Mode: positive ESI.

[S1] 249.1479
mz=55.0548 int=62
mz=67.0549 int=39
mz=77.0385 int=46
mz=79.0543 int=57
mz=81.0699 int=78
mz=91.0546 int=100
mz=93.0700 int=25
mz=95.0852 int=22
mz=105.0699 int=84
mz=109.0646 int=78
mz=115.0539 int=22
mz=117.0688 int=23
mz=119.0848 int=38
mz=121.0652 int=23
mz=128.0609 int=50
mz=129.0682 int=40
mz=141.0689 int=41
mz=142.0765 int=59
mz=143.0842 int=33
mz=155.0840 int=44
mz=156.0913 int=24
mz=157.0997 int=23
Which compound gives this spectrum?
Ion C15H21O3+, likely [M+H]+ of C15H20O3; structure open. Retention time: 1026 s.
Peaks:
  55.0548: C4H7+
  67.0549: C5H7+
  77.0385: C6H5+
  79.0543: C6H7+
  81.0699: C6H9+
  91.0546: C7H7+
  93.0700: C7H9+
  95.0852: C7H11+
  105.0699: C8H9+
  109.0646: C7H9O+
  115.0539: C9H7+
  117.0688: C9H9+
  119.0848: C9H11+
  121.0652: C8H9O+
  143.0842: C11H11+
  155.0840: C12H11+ (loss of C3H10O3)
  157.0997: C12H13+ (loss of C3H8O3)

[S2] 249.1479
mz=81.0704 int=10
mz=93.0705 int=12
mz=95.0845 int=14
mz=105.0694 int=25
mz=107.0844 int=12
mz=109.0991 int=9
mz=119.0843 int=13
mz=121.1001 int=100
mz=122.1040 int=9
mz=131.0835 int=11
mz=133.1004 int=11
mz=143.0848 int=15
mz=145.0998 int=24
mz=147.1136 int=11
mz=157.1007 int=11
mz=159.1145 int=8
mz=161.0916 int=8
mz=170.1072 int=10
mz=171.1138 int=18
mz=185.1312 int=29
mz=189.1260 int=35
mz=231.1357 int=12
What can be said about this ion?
Ion C15H21O3+, likely [M+H]+ of C15H20O3; structure open. Retention time: 1003 s.
Peaks:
  81.0704: C6H9+
  93.0705: C7H9+
  95.0845: C7H11+
  105.0694: C8H9+
  107.0844: C8H11+
  109.0991: C8H13+
  119.0843: C9H11+
  143.0848: C11H11+
  157.1007: C12H13+ (loss of C3H8O3)
  159.1145: C12H15+ (loss of C3H6O3)
  185.1312: C14H17+ (loss of CH2O2 + H2O)
  189.1260: C13H17O+ (loss of C2H4O2)
  231.1357: C15H19O2+ (loss of H2O)

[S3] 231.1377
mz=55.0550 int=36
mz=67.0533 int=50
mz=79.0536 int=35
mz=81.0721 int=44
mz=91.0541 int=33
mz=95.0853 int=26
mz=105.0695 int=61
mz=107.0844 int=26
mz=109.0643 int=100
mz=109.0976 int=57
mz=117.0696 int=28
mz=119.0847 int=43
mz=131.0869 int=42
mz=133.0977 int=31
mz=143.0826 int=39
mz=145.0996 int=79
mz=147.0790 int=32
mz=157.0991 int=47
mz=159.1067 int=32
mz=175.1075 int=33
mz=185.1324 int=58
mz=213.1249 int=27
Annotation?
The ion is C15H19O2+. Retention time: 1015 s.
Peaks:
  55.0550: C4H7+
  67.0533: C5H7+
  79.0536: C6H7+
  91.0541: C7H7+
  95.0853: C7H11+
  105.0695: C8H9+
  107.0844: C8H11+
  109.0643: C7H9O+
  117.0696: C9H9+
  119.0847: C9H11+
  147.0790: C10H11O+ (loss of C5H8O)
  157.0991: C12H13+ (loss of C3H6O2)
  185.1324: C14H17+ (loss of CH2O2)
  213.1249: C15H17O+ (loss of H2O)

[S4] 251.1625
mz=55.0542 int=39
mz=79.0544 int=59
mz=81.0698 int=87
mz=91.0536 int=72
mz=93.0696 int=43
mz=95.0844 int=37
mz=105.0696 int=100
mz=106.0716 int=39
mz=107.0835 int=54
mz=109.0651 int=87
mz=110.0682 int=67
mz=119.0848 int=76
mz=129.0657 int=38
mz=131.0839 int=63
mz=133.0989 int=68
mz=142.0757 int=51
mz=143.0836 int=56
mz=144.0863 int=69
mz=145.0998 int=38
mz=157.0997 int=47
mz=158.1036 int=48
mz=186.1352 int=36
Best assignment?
The ion is C15H23O3+. Retention time: 1010 s.
Structure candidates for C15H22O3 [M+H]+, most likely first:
  Carabrone, C=C1C(=O)OC2CC3(C)C(CCC(C)O)C3CC12 14%
  none of these 86%
Peaks:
  55.0542: C4H7+
  79.0544: C6H7+
  81.0698: C6H9+
  91.0536: C7H7+
  93.0696: C7H9+
  95.0844: C7H11+
  105.0696: C8H9+
  107.0835: C8H11+
  109.0651: C7H9O+
  119.0848: C9H11+
  157.0997: C12H13+ (loss of C3H10O3)

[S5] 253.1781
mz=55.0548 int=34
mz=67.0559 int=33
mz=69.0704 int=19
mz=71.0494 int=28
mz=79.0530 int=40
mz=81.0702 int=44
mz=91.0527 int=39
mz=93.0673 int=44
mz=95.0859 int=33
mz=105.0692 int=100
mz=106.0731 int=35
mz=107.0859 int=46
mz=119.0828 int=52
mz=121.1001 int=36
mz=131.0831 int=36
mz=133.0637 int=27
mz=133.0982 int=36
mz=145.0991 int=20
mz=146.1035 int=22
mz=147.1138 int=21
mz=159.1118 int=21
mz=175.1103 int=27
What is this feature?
Ion C15H25O3+, likely [M+H]+ of C15H24O3; structure open. Retention time: 1034 s.
Peaks:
  55.0548: C4H7+
  69.0704: C5H9+
  71.0494: C4H7O+
  79.0530: C6H7+
  81.0702: C6H9+
  91.0527: C7H7+
  95.0859: C7H11+
  105.0692: C8H9+
  107.0859: C8H11+
  133.0637: C9H9O+
  175.1103: C12H15O+ (loss of C3H10O2)

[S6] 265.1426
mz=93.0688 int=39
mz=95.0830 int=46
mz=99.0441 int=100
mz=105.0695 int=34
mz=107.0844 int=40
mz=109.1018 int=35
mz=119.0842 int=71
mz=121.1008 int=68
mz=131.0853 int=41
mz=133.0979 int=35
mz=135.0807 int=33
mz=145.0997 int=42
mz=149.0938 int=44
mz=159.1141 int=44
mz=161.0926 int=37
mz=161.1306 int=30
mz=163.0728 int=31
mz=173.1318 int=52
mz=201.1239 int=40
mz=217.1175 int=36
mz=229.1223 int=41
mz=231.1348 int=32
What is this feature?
The ion is C15H21O4+. Retention time: 999 s.
Structure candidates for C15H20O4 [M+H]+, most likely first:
  CC1=CCCC(C)C(=O)C=C2C(C)C(=O)OC2(O)C1 10%
  C=C1C(=O)OCC1CC=C(C)CC1CC(C)C(=O)O1 7%
  none of these 83%
Peaks:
  93.0688: C7H9+
  99.0441: C5H7O2+
  105.0695: C8H9+
  107.0844: C8H11+
  109.1018: C8H13+
  119.0842: C9H11+
  135.0807: C9H11O+
  149.0938: C10H13O+
  161.1306: C12H17+
  173.1318: C13H17+ (loss of C2H4O4)
  229.1223: C15H17O2+ (loss of 2 H2O)

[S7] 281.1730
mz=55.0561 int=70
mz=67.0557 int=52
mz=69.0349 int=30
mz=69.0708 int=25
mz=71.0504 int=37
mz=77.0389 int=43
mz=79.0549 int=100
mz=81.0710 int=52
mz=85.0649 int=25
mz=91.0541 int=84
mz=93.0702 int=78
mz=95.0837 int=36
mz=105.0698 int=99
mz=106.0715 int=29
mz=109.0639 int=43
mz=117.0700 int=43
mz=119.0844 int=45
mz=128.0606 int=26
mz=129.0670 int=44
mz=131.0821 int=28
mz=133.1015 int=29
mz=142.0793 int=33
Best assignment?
Ion C16H25O4+, likely [M+H]+ of C16H24O4; structure open. Retention time: 1032 s.
Structure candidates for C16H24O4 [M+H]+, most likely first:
  CC1CCCC=CC2CC(O)CC2C(O)C=CC(=O)O1 25%
  5-dehydrofumagillol, COC1C(=O)CCC2(CO2)C1C1(C)OC1CC=C(C)C 4%
  none of these 71%
Peaks:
  69.0708: C5H9+
  77.0389: C6H5+
  79.0549: C6H7+
  81.0710: C6H9+
  85.0649: C5H9O+
  91.0541: C7H7+
  93.0702: C7H9+
  95.0837: C7H11+
  105.0698: C8H9+
  109.0639: C7H9O+
  117.0700: C9H9+
  119.0844: C9H11+

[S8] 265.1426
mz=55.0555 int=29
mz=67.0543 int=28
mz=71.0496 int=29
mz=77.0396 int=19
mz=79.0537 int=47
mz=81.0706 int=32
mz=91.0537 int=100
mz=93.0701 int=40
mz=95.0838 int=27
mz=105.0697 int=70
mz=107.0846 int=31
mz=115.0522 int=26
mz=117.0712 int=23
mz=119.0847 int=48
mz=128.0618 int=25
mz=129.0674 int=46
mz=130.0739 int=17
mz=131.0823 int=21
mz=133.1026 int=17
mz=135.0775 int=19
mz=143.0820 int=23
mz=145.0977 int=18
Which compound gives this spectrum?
Ion C15H21O4+, likely [M+H]+ of C15H20O4; structure open. Class: Prenol lipids. Retention time: 1000 s.
Structure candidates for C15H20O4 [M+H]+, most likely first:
  C=C1C(=O)OCC1CC=C(C)CC1CC(C)C(=O)O1 28%
  none of these 72%
Peaks:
  55.0555: C4H7+
  67.0543: C5H7+
  71.0496: C4H7O+
  77.0396: C6H5+
  79.0537: C6H7+
  81.0706: C6H9+
  91.0537: C7H7+
  93.0701: C7H9+
  95.0838: C7H11+
  105.0697: C8H9+
  107.0846: C8H11+
  115.0522: C9H7+
  119.0847: C9H11+

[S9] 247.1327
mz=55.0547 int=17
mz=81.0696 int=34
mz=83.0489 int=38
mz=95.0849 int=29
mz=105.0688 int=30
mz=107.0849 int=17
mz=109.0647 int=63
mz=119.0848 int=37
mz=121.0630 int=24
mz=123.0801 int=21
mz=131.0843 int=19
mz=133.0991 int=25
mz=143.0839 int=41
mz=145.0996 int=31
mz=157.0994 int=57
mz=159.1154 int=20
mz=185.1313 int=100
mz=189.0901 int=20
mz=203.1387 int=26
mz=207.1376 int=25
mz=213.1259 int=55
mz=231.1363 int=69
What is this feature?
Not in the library, but it fragments like parthenolide (C=C1C(=O)OC2C1CCC(C)=CCCC1(C)OC21) offset by -2.0157 = -H2. Formula C15H18O3, [M+H]+. The link is tentative. Retention time: 1022 s.
Peaks:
  81.0696: C6H9+
  95.0849: C7H11+
  105.0688: C8H9+
  107.0849: C8H11+
  109.0647: C7H9O+
  119.0848: C9H11+
  121.0630: C8H9O+
  123.0801: C8H11O+
  143.0839: C11H11+
  157.0994: C12H13+ (loss of C3H6O3)
  159.1154: C12H15+ (loss of C3H4O3)
  185.1313: C14H17+ (loss of CH2O3)
  189.0901: C12H13O2+ (loss of C3H6O)

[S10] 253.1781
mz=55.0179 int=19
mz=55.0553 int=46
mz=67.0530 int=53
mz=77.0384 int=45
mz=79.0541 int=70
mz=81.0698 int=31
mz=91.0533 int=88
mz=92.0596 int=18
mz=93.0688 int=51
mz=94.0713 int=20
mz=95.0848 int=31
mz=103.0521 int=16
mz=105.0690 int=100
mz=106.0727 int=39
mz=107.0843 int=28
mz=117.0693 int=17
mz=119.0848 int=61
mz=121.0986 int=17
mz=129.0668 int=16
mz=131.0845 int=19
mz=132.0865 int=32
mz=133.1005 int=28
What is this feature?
Ion C15H25O3+, likely [M+H]+ of C15H24O3; structure open. Retention time: 1034 s.
Peaks:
  55.0179: C3H3O+
  55.0553: C4H7+
  67.0530: C5H7+
  77.0384: C6H5+
  79.0541: C6H7+
  81.0698: C6H9+
  91.0533: C7H7+
  93.0688: C7H9+
  95.0848: C7H11+
  103.0521: C8H7+
  105.0690: C8H9+
  107.0843: C8H11+
  117.0693: C9H9+
  119.0848: C9H11+

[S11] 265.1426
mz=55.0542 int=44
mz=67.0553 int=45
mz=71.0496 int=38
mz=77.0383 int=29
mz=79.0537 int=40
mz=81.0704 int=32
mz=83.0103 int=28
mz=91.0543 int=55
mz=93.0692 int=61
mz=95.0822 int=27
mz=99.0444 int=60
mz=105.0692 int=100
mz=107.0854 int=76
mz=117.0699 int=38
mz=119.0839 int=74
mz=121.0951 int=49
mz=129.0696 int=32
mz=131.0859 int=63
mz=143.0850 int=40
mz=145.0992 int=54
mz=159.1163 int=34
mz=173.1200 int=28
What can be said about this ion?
Ion C15H21O4+, likely [M+H]+ of C15H20O4; structure open. Retention time: 999 s.
Structure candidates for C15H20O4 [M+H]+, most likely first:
  C=C1C(=O)OCC1CC=C(C)CC1CC(C)C(=O)O1 45%
  none of these 55%
Peaks:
  55.0542: C4H7+
  67.0553: C5H7+
  71.0496: C4H7O+
  77.0383: C6H5+
  79.0537: C6H7+
  81.0704: C6H9+
  91.0543: C7H7+
  93.0692: C7H9+
  99.0444: C5H7O2+
  105.0692: C8H9+
  107.0854: C8H11+
  117.0699: C9H9+
  119.0839: C9H11+
  143.0850: C11H11+
  159.1163: C12H15+

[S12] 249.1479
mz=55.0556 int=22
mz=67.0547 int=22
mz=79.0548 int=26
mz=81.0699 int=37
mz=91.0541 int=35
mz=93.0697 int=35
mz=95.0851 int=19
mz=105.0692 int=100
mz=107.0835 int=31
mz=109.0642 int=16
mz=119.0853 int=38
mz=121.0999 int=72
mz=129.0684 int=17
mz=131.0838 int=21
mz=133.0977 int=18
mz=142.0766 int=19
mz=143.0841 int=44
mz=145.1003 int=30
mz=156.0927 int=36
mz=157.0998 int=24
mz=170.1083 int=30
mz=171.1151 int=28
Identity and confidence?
Ion C15H21O3+, likely [M+H]+ of C15H20O3; structure open. Retention time: 1003 s.
Peaks:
  67.0547: C5H7+
  79.0548: C6H7+
  81.0699: C6H9+
  91.0541: C7H7+
  93.0697: C7H9+
  95.0851: C7H11+
  105.0692: C8H9+
  107.0835: C8H11+
  109.0642: C7H9O+
  119.0853: C9H11+
  143.0841: C11H11+
  157.0998: C12H13+ (loss of C3H8O3)
  171.1151: C13H15+ (loss of C2H6O3)

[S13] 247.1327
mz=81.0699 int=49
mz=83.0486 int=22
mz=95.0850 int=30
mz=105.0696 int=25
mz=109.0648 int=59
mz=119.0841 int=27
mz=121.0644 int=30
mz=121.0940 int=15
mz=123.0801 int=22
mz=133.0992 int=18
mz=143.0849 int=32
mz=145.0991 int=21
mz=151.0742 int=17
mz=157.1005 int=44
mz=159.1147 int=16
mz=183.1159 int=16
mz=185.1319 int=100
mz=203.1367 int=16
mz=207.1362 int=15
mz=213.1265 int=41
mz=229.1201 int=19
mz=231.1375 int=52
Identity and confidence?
The ion is C15H19O3+. Class: Prenol lipids. Retention time: 1027 s.
Peaks:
  81.0699: C6H9+
  83.0486: C5H7O+
  95.0850: C7H11+
  105.0696: C8H9+
  109.0648: C7H9O+
  119.0841: C9H11+
  121.0644: C8H9O+
  123.0801: C8H11O+
  143.0849: C11H11+
  151.0742: C9H11O2+ (loss of C6H8O)
  157.1005: C12H13+ (loss of C3H6O3)
  159.1147: C12H15+ (loss of C3H4O3)
  183.1159: C14H15+ (loss of CH2O2 + H2O)
  185.1319: C14H17+ (loss of CH2O3)
  229.1201: C15H17O2+ (loss of H2O)

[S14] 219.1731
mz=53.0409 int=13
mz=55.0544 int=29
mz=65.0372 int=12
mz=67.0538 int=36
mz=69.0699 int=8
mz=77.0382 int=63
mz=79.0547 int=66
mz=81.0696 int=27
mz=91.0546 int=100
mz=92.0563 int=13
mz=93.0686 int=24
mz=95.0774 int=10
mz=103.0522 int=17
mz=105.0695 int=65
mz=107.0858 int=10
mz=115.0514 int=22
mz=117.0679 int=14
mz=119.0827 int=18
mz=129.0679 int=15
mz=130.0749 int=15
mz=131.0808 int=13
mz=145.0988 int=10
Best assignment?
The ion is C15H23O+. Retention time: 1007 s.
Peaks:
  55.0544: C4H7+
  65.0372: C5H5+
  67.0538: C5H7+
  69.0699: C5H9+
  77.0382: C6H5+
  79.0547: C6H7+
  81.0696: C6H9+
  91.0546: C7H7+
  93.0686: C7H9+
  103.0522: C8H7+
  105.0695: C8H9+
  107.0858: C8H11+
  117.0679: C9H9+

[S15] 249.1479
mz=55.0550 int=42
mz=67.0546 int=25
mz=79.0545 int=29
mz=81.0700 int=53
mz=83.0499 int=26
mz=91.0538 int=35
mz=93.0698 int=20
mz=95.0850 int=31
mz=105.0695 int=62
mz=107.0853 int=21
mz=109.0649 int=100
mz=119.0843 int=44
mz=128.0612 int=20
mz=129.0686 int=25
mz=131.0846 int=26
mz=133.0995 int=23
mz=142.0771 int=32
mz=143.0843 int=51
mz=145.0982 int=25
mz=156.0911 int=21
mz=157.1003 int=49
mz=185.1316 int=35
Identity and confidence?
Ion C15H21O3+, likely [M+H]+ of C15H20O3; structure open. Class: Prenol lipids. Retention time: 1020 s.
Peaks:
  55.0550: C4H7+
  67.0546: C5H7+
  79.0545: C6H7+
  81.0700: C6H9+
  83.0499: C5H7O+
  91.0538: C7H7+
  93.0698: C7H9+
  95.0850: C7H11+
  105.0695: C8H9+
  107.0853: C8H11+
  109.0649: C7H9O+
  119.0843: C9H11+
  143.0843: C11H11+
  157.1003: C12H13+ (loss of C3H8O3)
  185.1316: C14H17+ (loss of CH2O2 + H2O)

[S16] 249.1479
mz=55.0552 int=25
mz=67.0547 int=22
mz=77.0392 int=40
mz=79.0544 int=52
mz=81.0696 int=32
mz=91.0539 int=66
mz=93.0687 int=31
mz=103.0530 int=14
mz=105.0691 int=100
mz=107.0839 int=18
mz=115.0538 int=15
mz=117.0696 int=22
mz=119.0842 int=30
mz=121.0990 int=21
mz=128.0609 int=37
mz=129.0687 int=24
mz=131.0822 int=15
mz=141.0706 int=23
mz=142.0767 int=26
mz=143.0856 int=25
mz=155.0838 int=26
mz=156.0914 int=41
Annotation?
Ion C15H21O3+, likely [M+H]+ of C15H20O3; structure open. Retention time: 1003 s.
Peaks:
  55.0552: C4H7+
  67.0547: C5H7+
  77.0392: C6H5+
  79.0544: C6H7+
  81.0696: C6H9+
  91.0539: C7H7+
  93.0687: C7H9+
  103.0530: C8H7+
  105.0691: C8H9+
  107.0839: C8H11+
  115.0538: C9H7+
  117.0696: C9H9+
  119.0842: C9H11+
  143.0856: C11H11+
  155.0838: C12H11+ (loss of C3H10O3)

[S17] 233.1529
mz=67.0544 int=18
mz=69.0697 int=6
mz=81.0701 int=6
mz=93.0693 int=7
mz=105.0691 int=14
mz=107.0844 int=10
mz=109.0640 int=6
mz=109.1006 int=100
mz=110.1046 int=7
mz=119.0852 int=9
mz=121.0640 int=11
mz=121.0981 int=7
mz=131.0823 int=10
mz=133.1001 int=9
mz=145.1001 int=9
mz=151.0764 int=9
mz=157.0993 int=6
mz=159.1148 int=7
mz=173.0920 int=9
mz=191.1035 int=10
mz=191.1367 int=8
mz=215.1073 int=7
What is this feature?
The ion is C15H21O2+. Retention time: 1000 s.
Peaks:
  67.0544: C5H7+
  69.0697: C5H9+
  81.0701: C6H9+
  93.0693: C7H9+
  105.0691: C8H9+
  107.0844: C8H11+
  109.0640: C7H9O+
  109.1006: C8H13+
  119.0852: C9H11+
  121.0640: C8H9O+
  157.0993: C12H13+ (loss of C3H8O2)
  159.1148: C12H15+ (loss of C3H6O2)

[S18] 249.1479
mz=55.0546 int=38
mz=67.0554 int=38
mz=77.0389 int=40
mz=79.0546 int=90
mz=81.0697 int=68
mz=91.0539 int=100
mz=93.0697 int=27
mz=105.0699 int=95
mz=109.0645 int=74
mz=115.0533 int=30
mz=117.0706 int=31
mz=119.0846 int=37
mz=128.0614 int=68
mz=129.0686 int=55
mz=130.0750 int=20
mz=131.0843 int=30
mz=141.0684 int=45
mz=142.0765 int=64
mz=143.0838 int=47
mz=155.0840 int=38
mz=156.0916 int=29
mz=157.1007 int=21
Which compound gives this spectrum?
Ion C15H21O3+, likely [M+H]+ of C15H20O3; structure open. Class: Prenol lipids. Retention time: 1009 s.
Peaks:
  55.0546: C4H7+
  67.0554: C5H7+
  77.0389: C6H5+
  79.0546: C6H7+
  81.0697: C6H9+
  91.0539: C7H7+
  93.0697: C7H9+
  105.0699: C8H9+
  109.0645: C7H9O+
  115.0533: C9H7+
  117.0706: C9H9+
  119.0846: C9H11+
  143.0838: C11H11+
  155.0840: C12H11+ (loss of C3H10O3)
  157.1007: C12H13+ (loss of C3H8O3)

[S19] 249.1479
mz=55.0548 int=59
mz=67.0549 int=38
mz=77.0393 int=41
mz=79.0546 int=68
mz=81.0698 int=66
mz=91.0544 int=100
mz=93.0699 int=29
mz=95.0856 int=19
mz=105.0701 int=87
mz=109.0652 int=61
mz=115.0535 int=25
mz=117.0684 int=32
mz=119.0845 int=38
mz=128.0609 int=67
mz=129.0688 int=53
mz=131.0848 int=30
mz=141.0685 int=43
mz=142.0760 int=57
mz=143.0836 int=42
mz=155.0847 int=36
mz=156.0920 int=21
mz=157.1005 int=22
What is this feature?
Ion C15H21O3+, likely [M+H]+ of C15H20O3; structure open. Retention time: 1021 s.
Peaks:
  55.0548: C4H7+
  67.0549: C5H7+
  77.0393: C6H5+
  79.0546: C6H7+
  81.0698: C6H9+
  91.0544: C7H7+
  93.0699: C7H9+
  95.0856: C7H11+
  105.0701: C8H9+
  109.0652: C7H9O+
  115.0535: C9H7+
  117.0684: C9H9+
  119.0845: C9H11+
  143.0836: C11H11+
  155.0847: C12H11+ (loss of C3H10O3)
  157.1005: C12H13+ (loss of C3H8O3)

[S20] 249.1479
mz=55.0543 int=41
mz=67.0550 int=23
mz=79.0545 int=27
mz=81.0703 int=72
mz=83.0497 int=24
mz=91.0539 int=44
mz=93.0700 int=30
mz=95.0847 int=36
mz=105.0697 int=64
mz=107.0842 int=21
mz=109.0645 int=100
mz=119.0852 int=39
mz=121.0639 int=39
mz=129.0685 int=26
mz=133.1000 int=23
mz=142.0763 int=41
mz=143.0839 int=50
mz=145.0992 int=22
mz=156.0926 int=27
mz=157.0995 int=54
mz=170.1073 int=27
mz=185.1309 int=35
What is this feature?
Ion C15H21O3+, likely [M+H]+ of C15H20O3; structure open. Retention time: 1026 s.
Peaks:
  55.0543: C4H7+
  67.0550: C5H7+
  79.0545: C6H7+
  81.0703: C6H9+
  83.0497: C5H7O+
  91.0539: C7H7+
  93.0700: C7H9+
  95.0847: C7H11+
  105.0697: C8H9+
  107.0842: C8H11+
  109.0645: C7H9O+
  119.0852: C9H11+
  121.0639: C8H9O+
  143.0839: C11H11+
  157.0995: C12H13+ (loss of C3H8O3)
  185.1309: C14H17+ (loss of CH2O2 + H2O)

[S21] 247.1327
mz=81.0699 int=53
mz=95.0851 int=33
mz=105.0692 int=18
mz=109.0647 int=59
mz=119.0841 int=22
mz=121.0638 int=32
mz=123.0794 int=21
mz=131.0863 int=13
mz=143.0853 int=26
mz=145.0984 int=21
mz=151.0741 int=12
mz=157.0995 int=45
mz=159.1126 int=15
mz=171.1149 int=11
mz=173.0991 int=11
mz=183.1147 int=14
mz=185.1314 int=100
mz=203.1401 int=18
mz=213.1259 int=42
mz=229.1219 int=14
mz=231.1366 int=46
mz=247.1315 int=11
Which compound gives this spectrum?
Level 3: related to the [M+H-H2O]+ ion of parthenolide, C=C1C(=O)OC2C1CCC(C)=CCCC1(C)OC21, with +O (+15.9949 Da). Ion formula C15H19O3+. The scaffold is a hypothesis. Retention time: 1034 s.
Peaks:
  81.0699: C6H9+
  95.0851: C7H11+
  105.0692: C8H9+
  109.0647: C7H9O+
  119.0841: C9H11+
  121.0638: C8H9O+
  123.0794: C8H11O+
  143.0853: C11H11+
  151.0741: C9H11O2+ (loss of C6H8O)
  157.0995: C12H13+ (loss of C3H6O3)
  171.1149: C13H15+ (loss of C2H4O3)
  185.1314: C14H17+ (loss of CH2O3)
  203.1401: C14H19O+ (loss of CO2)
  229.1219: C15H17O2+ (loss of H2O)
  247.1315: C15H19O3+ precursor

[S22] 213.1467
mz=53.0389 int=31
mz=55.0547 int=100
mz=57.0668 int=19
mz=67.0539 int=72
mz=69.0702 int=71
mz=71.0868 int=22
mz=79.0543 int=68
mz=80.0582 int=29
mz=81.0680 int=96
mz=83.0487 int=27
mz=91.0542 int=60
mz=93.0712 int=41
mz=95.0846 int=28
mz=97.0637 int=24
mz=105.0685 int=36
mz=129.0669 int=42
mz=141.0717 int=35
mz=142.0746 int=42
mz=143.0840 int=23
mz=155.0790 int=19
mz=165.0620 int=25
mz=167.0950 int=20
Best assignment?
The ion is C12H21O3+. Retention time: 1036 s.
Peaks:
  53.0389: C4H5+
  55.0547: C4H7+
  67.0539: C5H7+
  69.0702: C5H9+
  79.0543: C6H7+
  81.0680: C6H9+
  83.0487: C5H7O+
  91.0542: C7H7+
  95.0846: C7H11+
  97.0637: C6H9O+
  105.0685: C8H9+
  143.0840: C11H11+ (loss of CH10O3)

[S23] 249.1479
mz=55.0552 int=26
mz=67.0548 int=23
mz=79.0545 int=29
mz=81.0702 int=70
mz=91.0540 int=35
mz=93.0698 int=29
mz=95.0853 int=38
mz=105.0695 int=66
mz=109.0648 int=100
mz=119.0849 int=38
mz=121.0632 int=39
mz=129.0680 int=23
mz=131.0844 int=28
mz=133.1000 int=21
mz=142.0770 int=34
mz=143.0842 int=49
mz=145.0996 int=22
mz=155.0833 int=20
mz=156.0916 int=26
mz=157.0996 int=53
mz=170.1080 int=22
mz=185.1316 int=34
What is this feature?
Ion C15H21O3+, likely [M+H]+ of C15H20O3; structure open. Retention time: 1033 s.
Peaks:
  55.0552: C4H7+
  67.0548: C5H7+
  79.0545: C6H7+
  81.0702: C6H9+
  91.0540: C7H7+
  93.0698: C7H9+
  95.0853: C7H11+
  105.0695: C8H9+
  109.0648: C7H9O+
  119.0849: C9H11+
  121.0632: C8H9O+
  143.0842: C11H11+
  155.0833: C12H11+ (loss of C3H10O3)
  157.0996: C12H13+ (loss of C3H8O3)
  185.1316: C14H17+ (loss of CH2O2 + H2O)

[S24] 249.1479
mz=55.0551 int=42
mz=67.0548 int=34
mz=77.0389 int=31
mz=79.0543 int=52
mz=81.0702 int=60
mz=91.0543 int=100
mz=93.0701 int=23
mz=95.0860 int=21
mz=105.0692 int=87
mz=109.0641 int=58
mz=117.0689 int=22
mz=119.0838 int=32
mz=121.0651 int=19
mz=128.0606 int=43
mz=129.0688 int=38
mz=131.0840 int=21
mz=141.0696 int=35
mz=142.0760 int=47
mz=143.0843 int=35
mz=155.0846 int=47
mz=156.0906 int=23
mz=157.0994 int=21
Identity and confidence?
Ion C15H21O3+, likely [M+H]+ of C15H20O3; structure open. Class: Prenol lipids. Retention time: 1033 s.
Peaks:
  55.0551: C4H7+
  67.0548: C5H7+
  77.0389: C6H5+
  79.0543: C6H7+
  81.0702: C6H9+
  91.0543: C7H7+
  93.0701: C7H9+
  95.0860: C7H11+
  105.0692: C8H9+
  109.0641: C7H9O+
  117.0689: C9H9+
  119.0838: C9H11+
  121.0651: C8H9O+
  143.0843: C11H11+
  155.0846: C12H11+ (loss of C3H10O3)
  157.0994: C12H13+ (loss of C3H8O3)

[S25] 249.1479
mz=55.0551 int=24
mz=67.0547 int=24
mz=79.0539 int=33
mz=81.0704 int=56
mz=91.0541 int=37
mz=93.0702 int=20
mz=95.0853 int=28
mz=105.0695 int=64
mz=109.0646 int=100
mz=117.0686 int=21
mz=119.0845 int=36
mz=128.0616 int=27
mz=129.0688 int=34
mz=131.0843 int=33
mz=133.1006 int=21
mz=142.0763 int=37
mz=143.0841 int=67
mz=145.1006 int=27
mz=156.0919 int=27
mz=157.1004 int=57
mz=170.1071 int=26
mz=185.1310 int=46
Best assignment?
Ion C15H21O3+, likely [M+H]+ of C15H20O3; structure open. Retention time: 1009 s.
Peaks:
  55.0551: C4H7+
  67.0547: C5H7+
  79.0539: C6H7+
  81.0704: C6H9+
  91.0541: C7H7+
  93.0702: C7H9+
  95.0853: C7H11+
  105.0695: C8H9+
  109.0646: C7H9O+
  117.0686: C9H9+
  119.0845: C9H11+
  143.0841: C11H11+
  157.1004: C12H13+ (loss of C3H8O3)
  185.1310: C14H17+ (loss of CH2O2 + H2O)

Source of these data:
Sample origin: Sarcandra hainanensis
Mass spectrometer: 6520B Q-TOF LC/MS
Sample metadata: material: plant extract
Data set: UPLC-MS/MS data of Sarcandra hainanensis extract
